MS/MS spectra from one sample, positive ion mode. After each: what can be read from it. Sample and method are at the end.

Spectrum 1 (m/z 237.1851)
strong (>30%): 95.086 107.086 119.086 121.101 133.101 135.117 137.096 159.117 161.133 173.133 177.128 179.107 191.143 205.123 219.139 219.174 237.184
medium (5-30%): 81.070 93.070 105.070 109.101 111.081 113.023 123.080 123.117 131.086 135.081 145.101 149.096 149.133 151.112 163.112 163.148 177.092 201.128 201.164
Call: Ion formula C15H25O2+; adduct and structure open. Elutes at 567 s.
Fragment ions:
81.070 C6H9+
93.070 C7H9+
95.086 C7H11+
105.070 C8H9+
107.086 C8H11+
109.101 C8H13+
111.081 C7H11O+
119.086 C9H11+
123.117 C9H15+
133.101 C10H13+
135.081 C9H11O+
135.117 C10H15+
137.096 C9H13O+
149.096 C10H13O+
149.133 C11H17+
151.112 C10H15O+
159.117 C12H15+
161.133 C12H17+
163.112 C11H15O+
163.148 C12H19+
173.133 C13H17+
177.128 C12H17O+
179.107 C11H15O2+
191.143 C13H19O+
201.164 C15H21+
219.174 C15H23O+
237.184 C15H25O2+ (precursor)

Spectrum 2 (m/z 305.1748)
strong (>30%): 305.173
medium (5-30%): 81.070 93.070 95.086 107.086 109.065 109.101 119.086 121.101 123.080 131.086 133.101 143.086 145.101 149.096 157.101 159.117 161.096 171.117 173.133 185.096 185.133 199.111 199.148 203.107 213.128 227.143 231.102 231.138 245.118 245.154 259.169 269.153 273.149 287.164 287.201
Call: Ion formula C18H25O4+; adduct and structure open. Elutes at 568 s.
Fragment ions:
81.070 C6H9+
93.070 C7H9+
95.086 C7H11+
107.086 C8H11+
109.065 C7H9O+
109.101 C8H13+
119.086 C9H11+
131.086 C10H11+
133.101 C10H13+
143.086 C11H11+
145.101 C11H13+
149.096 C10H13O+
157.101 C12H13+
159.117 C12H15+
161.096 C11H13O+
171.117 C13H15+
173.133 C13H17+
185.096 C13H13O+
185.133 C14H17+
199.111 C14H15O+
199.148 C15H19+
203.107 C13H15O2+
213.128 C15H17O+
227.143 C16H19O+
231.102 C14H15O3+
231.138 C15H19O2+
245.118 C15H17O3+
245.154 C16H21O2+
259.169 C17H23O2+
269.153 C18H21O2+
273.149 C17H21O3+
287.164 C18H23O3+
305.173 C18H25O4+ (precursor)

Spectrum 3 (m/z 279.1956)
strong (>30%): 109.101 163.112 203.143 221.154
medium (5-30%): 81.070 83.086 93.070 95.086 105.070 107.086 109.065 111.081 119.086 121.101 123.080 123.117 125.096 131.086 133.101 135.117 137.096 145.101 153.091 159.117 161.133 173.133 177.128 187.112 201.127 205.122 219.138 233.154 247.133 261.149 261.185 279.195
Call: Ion formula C17H27O3+; adduct and structure open. Elutes at 571 s.
Fragment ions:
81.070 C6H9+
83.086 C6H11+
93.070 C7H9+
95.086 C7H11+
105.070 C8H9+
107.086 C8H11+
109.065 C7H9O+
109.101 C8H13+
111.081 C7H11O+
119.086 C9H11+
123.117 C9H15+
125.096 C8H13O+
131.086 C10H11+
133.101 C10H13+
135.117 C10H15+
137.096 C9H13O+
145.101 C11H13+
153.091 C9H13O2+
159.117 C12H15+
161.133 C12H17+
163.112 C11H15O+
173.133 C13H17+
177.128 C12H17O+
201.127 C14H17O+
203.143 C14H19O+
205.122 C13H17O2+
219.138 C14H19O2+
221.154 C14H21O2+
233.154 C15H21O2+
261.185 C17H25O2+
279.195 C17H27O3+ (precursor)

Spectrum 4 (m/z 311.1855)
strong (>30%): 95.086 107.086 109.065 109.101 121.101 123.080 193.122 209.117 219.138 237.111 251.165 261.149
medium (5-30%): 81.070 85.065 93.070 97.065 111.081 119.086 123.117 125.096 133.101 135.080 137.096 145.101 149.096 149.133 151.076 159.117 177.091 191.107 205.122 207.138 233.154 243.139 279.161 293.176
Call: Ion formula C17H27O5+; adduct and structure open. Elutes at 572 s.
Fragment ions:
81.070 C6H9+
85.065 C5H9O+
93.070 C7H9+
95.086 C7H11+
97.065 C6H9O+
107.086 C8H11+
109.065 C7H9O+
109.101 C8H13+
111.081 C7H11O+
119.086 C9H11+
123.117 C9H15+
125.096 C8H13O+
133.101 C10H13+
135.080 C9H11O+
137.096 C9H13O+
145.101 C11H13+
149.096 C10H13O+
149.133 C11H17+
151.076 C9H11O2+
159.117 C12H15+
177.091 C11H13O2+
191.107 C12H15O2+
193.122 C12H17O2+
205.122 C13H17O2+
207.138 C13H19O2+
209.117 C12H17O3+
219.138 C14H19O2+
233.154 C15H21O2+
243.139 C16H19O2+
251.165 C15H23O3+
261.149 C16H21O3+
293.176 C17H25O4+

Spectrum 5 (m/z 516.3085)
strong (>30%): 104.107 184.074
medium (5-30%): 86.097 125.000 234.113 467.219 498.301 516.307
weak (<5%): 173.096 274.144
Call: [M+H]+ of LPC 18:4, C26H46NO7P (rule-based lipid annotation). Elutes at 573 s.
Fragment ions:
86.097 C5H12N+
104.107 C5H14NO+
125.000 C2H6O4P+
184.074 C5H15NO4P+
234.113 C13H16NO3+
274.144 C16H20NO3+
516.307 C26H47NO7P+ (precursor)

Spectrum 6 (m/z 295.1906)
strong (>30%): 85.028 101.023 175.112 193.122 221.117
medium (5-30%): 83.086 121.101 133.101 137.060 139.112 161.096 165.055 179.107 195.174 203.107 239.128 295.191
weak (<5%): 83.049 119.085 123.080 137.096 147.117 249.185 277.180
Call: C17H27O4+; most likely C17H26O4 as [M+H]+. No structure assigned. Elutes at 577 s.
Fragment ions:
83.086 C6H11+
85.028 C4H5O2+
101.023 C4H5O3+
119.085 C9H11+
133.101 C10H13+
137.060 C8H9O2+
137.096 C9H13O+
139.112 C9H15O+
161.096 C11H13O+
165.055 C9H9O3+
175.112 C12H15O+
179.107 C11H15O2+
193.122 C12H17O2+
195.174 C13H23O+
221.117 C13H17O3+
239.128 C13H19O4+
249.185 C16H25O2+
295.191 C17H27O4+ (precursor)

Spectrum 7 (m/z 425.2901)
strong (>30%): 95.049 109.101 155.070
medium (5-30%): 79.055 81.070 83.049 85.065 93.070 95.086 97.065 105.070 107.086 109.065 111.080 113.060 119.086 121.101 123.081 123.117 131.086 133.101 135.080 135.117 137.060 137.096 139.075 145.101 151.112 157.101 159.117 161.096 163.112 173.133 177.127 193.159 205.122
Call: C24H41O6+; most likely C24H40O6 as [M+H]+. No structure assigned. Elutes at 578 s.
Fragment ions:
79.055 C6H7+
81.070 C6H9+
83.049 C5H7O+
85.065 C5H9O+
93.070 C7H9+
95.049 C6H7O+
95.086 C7H11+
97.065 C6H9O+
105.070 C8H9+
107.086 C8H11+
109.065 C7H9O+
109.101 C8H13+
111.080 C7H11O+
113.060 C6H9O2+
119.086 C9H11+
123.117 C9H15+
131.086 C10H11+
133.101 C10H13+
135.080 C9H11O+
135.117 C10H15+
137.060 C8H9O2+
137.096 C9H13O+
139.075 C8H11O2+
145.101 C11H13+
151.112 C10H15O+
155.070 C8H11O3+
157.101 C12H13+
159.117 C12H15+
161.096 C11H13O+
163.112 C11H15O+
173.133 C13H17+
177.127 C12H17O+
193.159 C13H21O+
205.122 C13H17O2+

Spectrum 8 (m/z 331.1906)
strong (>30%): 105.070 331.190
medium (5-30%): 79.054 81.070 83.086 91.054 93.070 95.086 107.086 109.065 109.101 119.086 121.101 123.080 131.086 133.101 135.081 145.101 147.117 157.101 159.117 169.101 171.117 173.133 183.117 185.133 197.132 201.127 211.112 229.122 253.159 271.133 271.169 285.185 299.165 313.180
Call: Ion formula C20H27O4+; adduct and structure open. Elutes at 579 s.
Fragment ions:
79.054 C6H7+
81.070 C6H9+
83.086 C6H11+
91.054 C7H7+
93.070 C7H9+
95.086 C7H11+
105.070 C8H9+
107.086 C8H11+
109.065 C7H9O+
109.101 C8H13+
119.086 C9H11+
131.086 C10H11+
133.101 C10H13+
135.081 C9H11O+
145.101 C11H13+
147.117 C11H15+
157.101 C12H13+
159.117 C12H15+
169.101 C13H13+
171.117 C13H15+
173.133 C13H17+
183.117 C14H15+
185.133 C14H17+
197.132 C15H17+
201.127 C14H17O+
211.112 C15H15O+
229.122 C15H17O2+
253.159 C18H21O+
271.133 C17H19O3+
271.169 C18H23O2+
285.185 C19H25O2+
299.165 C19H23O3+
313.180 C20H25O3+
331.190 C20H27O4+ (precursor)

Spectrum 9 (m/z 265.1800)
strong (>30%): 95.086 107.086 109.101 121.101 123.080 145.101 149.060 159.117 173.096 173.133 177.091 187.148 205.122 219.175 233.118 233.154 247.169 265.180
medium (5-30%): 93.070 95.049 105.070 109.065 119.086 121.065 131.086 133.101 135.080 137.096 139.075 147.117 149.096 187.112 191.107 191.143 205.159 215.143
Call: Ion formula C16H25O3+; adduct and structure open. Elutes at 580 s.
Fragment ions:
93.070 C7H9+
95.049 C6H7O+
95.086 C7H11+
105.070 C8H9+
107.086 C8H11+
109.065 C7H9O+
109.101 C8H13+
119.086 C9H11+
121.065 C8H9O+
131.086 C10H11+
133.101 C10H13+
135.080 C9H11O+
137.096 C9H13O+
139.075 C8H11O2+
145.101 C11H13+
147.117 C11H15+
149.060 C9H9O2+
149.096 C10H13O+
159.117 C12H15+
173.133 C13H17+
177.091 C11H13O2+
187.112 C13H15O+
187.148 C14H19+
191.107 C12H15O2+
191.143 C13H19O+
205.122 C13H17O2+
205.159 C14H21O+
215.143 C15H19O+
219.175 C15H23O+
233.154 C15H21O2+
247.169 C16H23O2+
265.180 C16H25O3+ (precursor)

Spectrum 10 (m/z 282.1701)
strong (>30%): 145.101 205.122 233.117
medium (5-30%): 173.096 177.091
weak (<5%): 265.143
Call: Ion formula C15H24NO4+; adduct and structure open. Elutes at 581 s.
Fragment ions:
145.101 C11H13+
173.096 C12H13O+
177.091 C11H13O2+
205.122 C13H17O2+
233.117 C14H17O3+
265.143 C15H21O4+

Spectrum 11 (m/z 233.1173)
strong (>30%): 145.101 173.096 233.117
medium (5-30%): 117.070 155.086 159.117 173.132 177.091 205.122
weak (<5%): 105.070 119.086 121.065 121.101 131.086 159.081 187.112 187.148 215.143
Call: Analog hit: Ibuprofen carboxy acid | CC(Cc1ccc(C(C)C(=O)O)cc1)C(=O)O | [M+H-H2O]+ | delta +14.0157 | +CH2. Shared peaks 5, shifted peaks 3. Ion formula C14H17O3+. Treat the relationship as a lead only. Possibly an in-source product of scan 9. Elutes at 582 s.
Fragment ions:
117.070 C9H9+
121.065 C8H9O+
131.086 C10H11+
145.101 C11H13+
155.086 C12H11+
159.117 C12H15+
173.096 C12H13O+
177.091 C11H13O2+
187.112 C13H15O+
205.122 C13H17O2+
233.117 C14H17O3+ (precursor)

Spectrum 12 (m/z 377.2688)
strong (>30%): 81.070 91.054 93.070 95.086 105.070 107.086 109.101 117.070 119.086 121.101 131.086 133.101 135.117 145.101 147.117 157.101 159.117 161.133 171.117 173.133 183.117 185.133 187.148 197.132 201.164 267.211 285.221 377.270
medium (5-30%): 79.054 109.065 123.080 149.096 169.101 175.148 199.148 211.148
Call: Ion formula C23H37O4+; adduct and structure open. Elutes at 582 s.
Fragment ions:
79.054 C6H7+
81.070 C6H9+
91.054 C7H7+
93.070 C7H9+
95.086 C7H11+
105.070 C8H9+
107.086 C8H11+
109.065 C7H9O+
109.101 C8H13+
117.070 C9H9+
119.086 C9H11+
131.086 C10H11+
133.101 C10H13+
135.117 C10H15+
145.101 C11H13+
147.117 C11H15+
149.096 C10H13O+
157.101 C12H13+
159.117 C12H15+
161.133 C12H17+
169.101 C13H13+
171.117 C13H15+
173.133 C13H17+
175.148 C13H19+
183.117 C14H15+
185.133 C14H17+
187.148 C14H19+
197.132 C15H17+
199.148 C15H19+
201.164 C15H21+
267.211 C20H27+
285.221 C20H29O+
377.270 C23H37O4+ (precursor)

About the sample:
Source given for the study: environmental samples
Acquired on: Q Exactive
Material: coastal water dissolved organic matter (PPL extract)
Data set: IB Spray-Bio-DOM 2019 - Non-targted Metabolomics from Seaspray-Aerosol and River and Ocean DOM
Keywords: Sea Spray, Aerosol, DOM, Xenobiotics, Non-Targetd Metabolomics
